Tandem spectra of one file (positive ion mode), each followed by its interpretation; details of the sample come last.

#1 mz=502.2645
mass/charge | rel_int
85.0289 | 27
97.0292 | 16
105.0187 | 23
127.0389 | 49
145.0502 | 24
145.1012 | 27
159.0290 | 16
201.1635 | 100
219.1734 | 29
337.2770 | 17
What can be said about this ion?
Likely formula C24H36O10 ([M+NH4]+, ion C24H40NO10+). Class: Prenol lipids. Confidence 0.94. Retention 5.8 min.
Assigned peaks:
201.1635 C15H21+
159.0290 C6H7O5+
145.1012 C11H13+
145.0502 C6H9O4+
127.0389 C6H7O3+
105.0187 C3H5O4+
97.0292 C5H5O2+
85.0289 C4H5O2+

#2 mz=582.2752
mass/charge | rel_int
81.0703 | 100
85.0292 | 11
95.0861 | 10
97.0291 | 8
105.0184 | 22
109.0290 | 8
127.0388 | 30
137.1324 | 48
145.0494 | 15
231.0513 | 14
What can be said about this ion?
Likely formula C25H40O14 ([M+NH4]+, ion C25H44NO14+). Confidence 0.98. Retention 5.4 min.
Assigned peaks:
231.0513 C9H11O7+
145.0494 C6H9O4+
137.1324 C10H17+
127.0388 C6H7O3+
109.0290 C6H5O2+
105.0184 C3H5O4+
97.0291 C5H5O2+
95.0861 C7H11+
85.0292 C4H5O2+
81.0703 C6H9+

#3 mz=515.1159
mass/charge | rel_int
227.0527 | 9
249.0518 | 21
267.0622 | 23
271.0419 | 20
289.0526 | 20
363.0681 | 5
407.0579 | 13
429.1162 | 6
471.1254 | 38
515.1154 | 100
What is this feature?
Likely formula C23H24O12 ([M+Na]+, ion C23H24NaO12+). Confidence 0.98. Retention 5.5 min.
Assigned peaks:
515.1154 C23H24NaO12+ (precursor)
471.1254 C22H24NaO10+
429.1162 C20H22NaO9+
407.0579 C16H16NaO11+
363.0681 C15H16NaO9+
289.0526 C9H14NaO9+
271.0419 C9H12NaO8+
267.0622 C14H12NaO4+
249.0518 C14H10NaO3+
227.0527 C8H12NaO6+
Possible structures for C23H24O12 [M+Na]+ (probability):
0.16 O=C(O)CC(=O)OCC1OC(Oc2cccc(O)c2C(=O)OCc2ccccc2)C(O)C(O)C1O (in silico)
0.84 other

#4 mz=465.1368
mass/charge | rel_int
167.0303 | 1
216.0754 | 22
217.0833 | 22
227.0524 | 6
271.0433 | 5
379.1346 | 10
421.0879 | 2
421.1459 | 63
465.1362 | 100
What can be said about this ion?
Likely formula C20H26O11 ([M+Na]+, ion C20H26NaO11+). Confidence 0.97. Retention 5.5 min.
Assigned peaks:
465.1362 C20H26NaO11+ (precursor)
421.1459 C19H26NaO9+
271.0433 C9H12NaO8+
227.0524 C8H12NaO6+
217.0833 C11H14NaO3+
216.0754 C11H13NaO3+•
Possible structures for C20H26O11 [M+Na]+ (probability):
0.18 CC=Cc1cc(OC)c(OC2OC(COC(=O)CC(=O)O)C(O)C(O)C2O)c(OC)c1 (in silico)
0.82 other

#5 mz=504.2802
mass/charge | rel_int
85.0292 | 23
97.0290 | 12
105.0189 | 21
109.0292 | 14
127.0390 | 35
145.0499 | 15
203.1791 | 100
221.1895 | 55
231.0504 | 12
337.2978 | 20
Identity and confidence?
Likely formula C24H38O10 ([M+NH4]+, ion C24H42NO10+). Class: Prenol lipids. Confidence 0.95. Retention 5.9 min.
Assigned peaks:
231.0504 C9H11O7+
221.1895 C15H25O+
203.1791 C15H23+
145.0499 C6H9O4+
127.0390 C6H7O3+
109.0292 C6H5O2+
105.0189 C3H5O4+
97.0290 C5H5O2+
85.0292 C4H5O2+

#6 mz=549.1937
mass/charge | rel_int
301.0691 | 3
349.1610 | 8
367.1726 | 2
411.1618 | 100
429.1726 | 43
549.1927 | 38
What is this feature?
Likely formula C25H34O12 ([M+Na]+, ion C25H34NaO12+). Confidence 0.96. Retention 5.5 min.
Assigned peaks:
549.1927 C25H34NaO12+ (precursor)
429.1726 C18H30NaO10+
411.1618 C18H28NaO9+
349.1610 C17H26NaO6+

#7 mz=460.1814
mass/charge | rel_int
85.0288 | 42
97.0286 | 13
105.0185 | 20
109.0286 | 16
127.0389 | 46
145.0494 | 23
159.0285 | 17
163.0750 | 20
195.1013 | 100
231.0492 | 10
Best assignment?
Likely formula C20H26O11 ([M+NH4]+, ion C20H30NO11+). Confidence 0.98. Retention 5.5 min.
Assigned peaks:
231.0492 C9H11O7+
195.1013 C11H15O3+
163.0750 C10H11O2+
159.0285 C6H7O5+
145.0494 C6H9O4+
127.0389 C6H7O3+
109.0286 C6H5O2+
105.0185 C3H5O4+
97.0286 C5H5O2+
85.0288 C4H5O2+
Possible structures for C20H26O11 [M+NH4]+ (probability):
0.11 C=CCc1cc(OC)c(OC2OC(COC(=O)CC(=O)O)C(O)C(O)C2O)c(OC)c1 (in silico)
0.89 other

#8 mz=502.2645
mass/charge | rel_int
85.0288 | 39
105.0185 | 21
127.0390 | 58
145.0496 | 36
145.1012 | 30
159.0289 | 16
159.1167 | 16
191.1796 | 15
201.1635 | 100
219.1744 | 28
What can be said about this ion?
Likely formula C24H36O10 ([M+NH4]+, ion C24H40NO10+). Class: Prenol lipids. Confidence 0.95. Retention 5.7 min.
Assigned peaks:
219.1744 C15H23O+
201.1635 C15H21+
191.1796 C14H23+
159.1167 C12H15+
159.0289 C6H7O5+
145.1012 C11H13+
145.0496 C6H9O4+
127.0390 C6H7O3+
105.0185 C3H5O4+
85.0288 C4H5O2+

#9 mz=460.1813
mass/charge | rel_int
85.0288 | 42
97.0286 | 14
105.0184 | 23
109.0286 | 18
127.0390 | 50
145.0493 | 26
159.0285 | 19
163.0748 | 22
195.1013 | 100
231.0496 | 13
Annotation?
Likely formula C20H26O11 ([M+NH4]+, ion C20H30NO11+). Confidence 0.98. Retention 5.5 min.
Assigned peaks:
231.0496 C9H11O7+
195.1013 C11H15O3+
163.0748 C10H11O2+
159.0285 C6H7O5+
145.0493 C6H9O4+
127.0390 C6H7O3+
109.0286 C6H5O2+
105.0184 C3H5O4+
97.0286 C5H5O2+
85.0288 C4H5O2+
Possible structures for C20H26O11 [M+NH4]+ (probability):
0.11 C=CCc1cc(OC)c(OC2OC(COC(=O)CC(=O)O)C(O)C(O)C2O)c(OC)c1 (in silico)
0.89 other

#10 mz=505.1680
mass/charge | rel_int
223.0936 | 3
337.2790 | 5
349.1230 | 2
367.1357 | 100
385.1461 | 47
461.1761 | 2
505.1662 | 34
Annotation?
Likely formula C23H30O11 ([M+Na]+, ion C23H30NaO11+). Confidence 0.98. Retention 5.8 min.
Assigned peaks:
505.1662 C23H30NaO11+ (precursor)
385.1461 C16H26NaO9+
367.1357 C16H24NaO8+

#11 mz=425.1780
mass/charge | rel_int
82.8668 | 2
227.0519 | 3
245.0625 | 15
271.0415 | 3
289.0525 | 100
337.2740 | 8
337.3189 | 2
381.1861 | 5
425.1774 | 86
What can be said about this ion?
Likely formula C19H30O9 ([M+Na]+, ion C19H30NaO9+). Confidence 0.98. Retention 5.8 min.
Assigned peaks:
425.1774 C19H30NaO9+ (precursor)
289.0525 C9H14NaO9+
245.0625 C8H14NaO7+
Possible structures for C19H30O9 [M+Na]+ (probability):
0.30 C=CC(C)(CCC=C(C)C)OC1OC(COC(=O)CC(=O)O)C(O)C(O)C1O
0.26 CC(C)=CCCC(C)=CCOC1OC(COC(=O)CC(=O)O)C(O)C(O)C1O
0.44 other

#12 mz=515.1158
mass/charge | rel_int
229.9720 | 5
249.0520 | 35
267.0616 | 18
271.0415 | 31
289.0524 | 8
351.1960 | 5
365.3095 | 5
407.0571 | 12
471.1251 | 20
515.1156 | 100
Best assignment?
Likely formula C23H24O12 ([M+Na]+, ion C23H24NaO12+). Confidence 0.96. Retention 5.6 min.
Assigned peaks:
515.1156 C23H24NaO12+ (precursor)
471.1251 C22H24NaO10+
407.0571 C16H16NaO11+
289.0524 C9H14NaO9+
271.0415 C9H12NaO8+
249.0520 C14H10NaO3+
Possible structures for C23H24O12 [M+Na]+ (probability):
0.10 COc1cc(C=Cc2ccc(OC3OC(COC(=O)CC(=O)O)C(O)C(O)C3O)cc2)oc(=O)c1
0.90 other

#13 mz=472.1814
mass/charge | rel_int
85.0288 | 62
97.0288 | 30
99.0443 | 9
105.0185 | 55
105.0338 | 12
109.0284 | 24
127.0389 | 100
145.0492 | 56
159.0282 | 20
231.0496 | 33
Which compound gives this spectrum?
Likely formula C21H26O11 ([M+NH4]+, ion C21H30NO11+). Confidence 0.99. Retention 5.7 min.
Assigned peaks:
231.0496 C9H11O7+
159.0282 C6H7O5+
145.0492 C6H9O4+
127.0389 C6H7O3+
109.0284 C6H5O2+
105.0338 C7H5O+
105.0185 C3H5O4+
99.0443 C5H7O2+
97.0288 C5H5O2+
85.0288 C4H5O2+

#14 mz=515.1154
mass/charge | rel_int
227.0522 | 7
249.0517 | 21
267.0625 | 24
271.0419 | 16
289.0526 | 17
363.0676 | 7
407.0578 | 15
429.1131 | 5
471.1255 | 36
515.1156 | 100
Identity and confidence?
Likely formula C23H24O12 ([M+Na]+, ion C23H24NaO12+). Confidence 0.99. Retention 5.6 min.
Assigned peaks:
515.1156 C23H24NaO12+ (precursor)
471.1255 C22H24NaO10+
407.0578 C16H16NaO11+
363.0676 C15H16NaO9+
289.0526 C9H14NaO9+
271.0419 C9H12NaO8+
267.0625 C14H12NaO4+
249.0517 C14H10NaO3+
227.0522 C8H12NaO6+
Possible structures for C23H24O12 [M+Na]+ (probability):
0.16 O=C(O)CC(=O)OCC1OC(Oc2cccc(O)c2C(=O)OCc2ccccc2)C(O)C(O)C1O (in silico)
0.84 other

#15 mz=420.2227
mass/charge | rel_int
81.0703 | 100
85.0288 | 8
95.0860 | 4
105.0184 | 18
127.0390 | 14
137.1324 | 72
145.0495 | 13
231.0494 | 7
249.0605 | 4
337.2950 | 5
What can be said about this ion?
Likely formula C19H30O9 ([M+NH4]+, ion C19H34NO9+). Confidence 0.98. Retention 5.8 min.
Assigned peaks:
231.0494 C9H11O7+
145.0495 C6H9O4+
137.1324 C10H17+
127.0390 C6H7O3+
105.0184 C3H5O4+
85.0288 C4H5O2+
81.0703 C6H9+
Possible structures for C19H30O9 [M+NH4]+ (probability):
0.44 C=CC(C)(CCC=C(C)C)OC1OC(COC(=O)CC(=O)O)C(O)C(O)C1O
0.33 CC(C)=CCCC(C)=CCOC1OC(COC(=O)CC(=O)O)C(O)C(O)C1O
0.23 other

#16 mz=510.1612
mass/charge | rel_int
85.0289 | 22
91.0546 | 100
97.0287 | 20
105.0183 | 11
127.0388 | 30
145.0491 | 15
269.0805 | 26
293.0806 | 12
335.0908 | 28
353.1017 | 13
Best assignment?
Likely formula C23H24O12 ([M+NH4]+, ion C23H28NO12+). Class: Organooxygen compounds. Confidence 0.98. Retention 5.5 min.
Assigned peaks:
353.1017 C20H17O6+
335.0908 C20H15O5+
269.0805 C16H13O4+
145.0491 C6H9O4+
127.0388 C6H7O3+
105.0183 C3H5O4+
97.0287 C5H5O2+
91.0546 C7H7+
85.0289 C4H5O2+

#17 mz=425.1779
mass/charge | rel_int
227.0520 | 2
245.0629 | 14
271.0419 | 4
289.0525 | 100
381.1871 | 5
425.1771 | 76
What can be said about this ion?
Likely formula C19H30O9 ([M+Na]+, ion C19H30NaO9+). Confidence 0.99. Retention 5.8 min.
Assigned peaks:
425.1771 C19H30NaO9+ (precursor)
381.1871 C18H30NaO7+
289.0525 C9H14NaO9+
245.0629 C8H14NaO7+
Possible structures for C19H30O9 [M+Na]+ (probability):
0.30 C=CC(C)(CCC=C(C)C)OC1OC(COC(=O)CC(=O)O)C(O)C(O)C1O
0.26 CC(C)=CCCC(C)=CCOC1OC(COC(=O)CC(=O)O)C(O)C(O)C1O
0.44 other

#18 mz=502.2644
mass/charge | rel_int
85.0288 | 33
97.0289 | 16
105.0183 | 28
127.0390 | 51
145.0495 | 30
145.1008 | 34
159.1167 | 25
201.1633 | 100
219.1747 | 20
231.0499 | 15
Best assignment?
Likely formula C24H36O10 ([M+NH4]+, ion C24H40NO10+). Class: Prenol lipids. Confidence 0.95. Retention 5.7 min.
Assigned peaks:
231.0499 C9H11O7+
219.1747 C15H23O+
201.1633 C15H21+
159.1167 C12H15+
145.1008 C11H13+
145.0495 C6H9O4+
127.0390 C6H7O3+
105.0183 C3H5O4+
97.0289 C5H5O2+
85.0288 C4H5O2+

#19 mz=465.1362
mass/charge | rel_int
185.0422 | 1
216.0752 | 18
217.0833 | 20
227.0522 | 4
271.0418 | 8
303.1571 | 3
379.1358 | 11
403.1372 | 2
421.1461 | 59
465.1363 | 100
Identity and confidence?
Likely formula C20H26O11 ([M+Na]+, ion C20H26NaO11+). Confidence 0.97. Retention 5.5 min.
Assigned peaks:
465.1363 C20H26NaO11+ (precursor)
421.1461 C19H26NaO9+
379.1358 C17H24NaO8+
303.1571 C16H24NaO4+
271.0418 C9H12NaO8+
227.0522 C8H12NaO6+
217.0833 C11H14NaO3+
216.0752 C11H13NaO3+•
Possible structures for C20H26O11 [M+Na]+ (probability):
0.18 CC=Cc1cc(OC)c(OC2OC(COC(=O)CC(=O)O)C(O)C(O)C2O)c(OC)c1 (in silico)
0.82 other

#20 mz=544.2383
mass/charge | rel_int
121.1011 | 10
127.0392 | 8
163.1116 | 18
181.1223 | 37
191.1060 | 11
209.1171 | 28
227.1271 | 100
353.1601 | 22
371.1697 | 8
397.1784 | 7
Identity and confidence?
Likely formula C25H34O12 ([M+NH4]+, ion C25H38NO12+). Confidence 0.92. Retention 5.5 min.
Assigned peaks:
371.1697 C18H27O8+
353.1601 C18H25O7+
227.1271 C12H19O4+
209.1171 C12H17O3+
191.1060 C12H15O2+
181.1223 C11H17O2+
163.1116 C11H15O+
127.0392 C6H7O3+
121.1011 C9H13+

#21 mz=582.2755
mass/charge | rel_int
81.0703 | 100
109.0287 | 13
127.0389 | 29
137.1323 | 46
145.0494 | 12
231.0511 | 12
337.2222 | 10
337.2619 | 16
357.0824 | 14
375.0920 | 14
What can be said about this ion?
Likely formula C25H40O14 ([M+NH4]+, ion C25H44NO14+). Confidence 0.94. Retention 5.5 min.
Assigned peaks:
337.2619 C20H35NO3+•
337.2222 C16H33O7+
231.0511 C9H11O7+
145.0494 C6H9O4+
137.1323 C10H17+
127.0389 C6H7O3+
109.0287 C6H5O2+
81.0703 C6H9+

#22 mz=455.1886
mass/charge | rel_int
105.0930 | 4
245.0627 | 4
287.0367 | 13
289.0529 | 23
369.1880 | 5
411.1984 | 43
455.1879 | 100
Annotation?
Likely formula C20H32O10 ([M+Na]+, ion C20H32NaO10+). Confidence 0.95. Retention 5.7 min.
Assigned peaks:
455.1879 C20H32NaO10+ (precursor)
411.1984 C19H32NaO8+
369.1880 C17H30NaO7+
289.0529 C9H14NaO9+
287.0367 C9H12NaO9+
245.0627 C8H14NaO7+

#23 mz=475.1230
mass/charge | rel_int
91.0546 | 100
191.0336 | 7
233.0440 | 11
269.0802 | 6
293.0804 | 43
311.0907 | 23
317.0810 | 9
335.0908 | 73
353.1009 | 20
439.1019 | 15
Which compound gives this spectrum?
Tentative composition C23H23O11+. Confidence 0.83. Retention 5.6 min.
Assigned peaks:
439.1019 C23H19O9+
353.1009 C20H17O6+
335.0908 C20H15O5+
317.0810 C20H13O4+
311.0907 C18H15O5+
293.0804 C18H13O4+
269.0802 C16H13O4+
233.0440 C12H9O5+
191.0336 C10H7O4+
91.0546 C7H7+

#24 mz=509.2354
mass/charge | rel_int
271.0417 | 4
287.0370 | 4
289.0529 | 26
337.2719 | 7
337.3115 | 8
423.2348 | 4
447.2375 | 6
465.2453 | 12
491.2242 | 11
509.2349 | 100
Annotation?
Likely formula C24H38O10 ([M+Na]+, ion C24H38NaO10+). Confidence 0.95. Retention 5.9 min.
Assigned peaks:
509.2349 C24H38NaO10+ (precursor)
491.2242 C24H36NaO9+
465.2453 C23H38NaO8+
447.2375 C23H36NaO7+
423.2348 C21H36NaO7+
289.0529 C9H14NaO9+
287.0370 C9H12NaO9+
271.0417 C9H12NaO8+

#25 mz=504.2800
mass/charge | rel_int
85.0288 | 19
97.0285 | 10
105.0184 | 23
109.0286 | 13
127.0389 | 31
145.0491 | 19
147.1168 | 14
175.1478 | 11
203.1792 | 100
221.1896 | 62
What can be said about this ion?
Likely formula C24H38O10 ([M+NH4]+, ion C24H42NO10+). Class: Prenol lipids. Confidence 0.97. Retention 5.8 min.
Assigned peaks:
221.1896 C15H25O+
203.1792 C15H23+
175.1478 C13H19+
147.1168 C11H15+
145.0491 C6H9O4+
127.0389 C6H7O3+
109.0286 C6H5O2+
105.0184 C3H5O4+
97.0285 C5H5O2+
85.0288 C4H5O2+

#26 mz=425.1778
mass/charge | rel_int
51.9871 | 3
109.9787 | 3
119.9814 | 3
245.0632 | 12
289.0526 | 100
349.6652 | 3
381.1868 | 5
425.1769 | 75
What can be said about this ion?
Likely formula C19H30O9 ([M+Na]+, ion C19H30NaO9+). Confidence 0.98. Retention 5.9 min.
Assigned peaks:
425.1769 C19H30NaO9+ (precursor)
381.1868 C18H30NaO7+
289.0526 C9H14NaO9+
245.0632 C8H14NaO7+
Possible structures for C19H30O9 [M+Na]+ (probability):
0.30 C=CC(C)(CCC=C(C)C)OC1OC(COC(=O)CC(=O)O)C(O)C(O)C1O
0.26 CC(C)=CCCC(C)=CCOC1OC(COC(=O)CC(=O)O)C(O)C(O)C1O
0.44 other

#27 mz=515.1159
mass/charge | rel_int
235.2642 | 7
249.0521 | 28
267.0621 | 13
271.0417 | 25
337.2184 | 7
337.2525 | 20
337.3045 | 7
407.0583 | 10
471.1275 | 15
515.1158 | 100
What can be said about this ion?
Composition C23H24NaO12+; not identified further. Confidence 0.91. Retention 5.6 min.
Assigned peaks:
515.1158 C23H24NaO12+ (precursor)
471.1275 C22H24NaO10+
407.0583 C16H16NaO11+
271.0417 C9H12NaO8+
267.0621 C14H12NaO4+
249.0521 C14H10NaO3+
Possible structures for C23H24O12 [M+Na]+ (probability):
0.10 COc1cc(C=Cc2ccc(OC3OC(COC(=O)CC(=O)O)C(O)C(O)C3O)cc2)oc(=O)c1
0.90 other

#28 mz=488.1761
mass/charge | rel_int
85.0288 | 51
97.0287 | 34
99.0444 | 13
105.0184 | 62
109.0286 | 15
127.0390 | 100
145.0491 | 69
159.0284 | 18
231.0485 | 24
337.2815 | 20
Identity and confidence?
Likely formula C21H26O12 ([M+NH4]+, ion C21H30NO12+). Confidence 0.96. Retention 5.9 min.
Assigned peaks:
159.0284 C6H7O5+
145.0491 C6H9O4+
127.0390 C6H7O3+
109.0286 C6H5O2+
105.0184 C3H5O4+
99.0444 C5H7O2+
97.0287 C5H5O2+
85.0288 C4H5O2+

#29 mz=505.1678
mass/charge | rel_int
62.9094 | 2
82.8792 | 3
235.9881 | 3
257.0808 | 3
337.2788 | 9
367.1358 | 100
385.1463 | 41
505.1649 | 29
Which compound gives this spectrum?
Likely formula C23H30O11 ([M+Na]+, ion C23H30NaO11+). Confidence 0.98. Retention 5.8 min.
Assigned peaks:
505.1649 C23H30NaO11+ (precursor)
385.1463 C16H26NaO9+
367.1358 C16H24NaO8+

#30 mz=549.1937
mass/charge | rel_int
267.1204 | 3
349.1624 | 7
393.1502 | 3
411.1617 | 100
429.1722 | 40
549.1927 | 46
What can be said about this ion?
Likely formula C25H34O12 ([M+Na]+, ion C25H34NaO12+). Confidence 0.96. Retention 5.5 min.
Assigned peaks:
549.1927 C25H34NaO12+ (precursor)
429.1722 C18H30NaO10+
411.1617 C18H28NaO9+
349.1624 C17H26NaO6+

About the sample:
Species: Cola nitida
Acquired on: Orbitrap Fusion
Setting: botanical garden, adult live plants
Material: stem
Project: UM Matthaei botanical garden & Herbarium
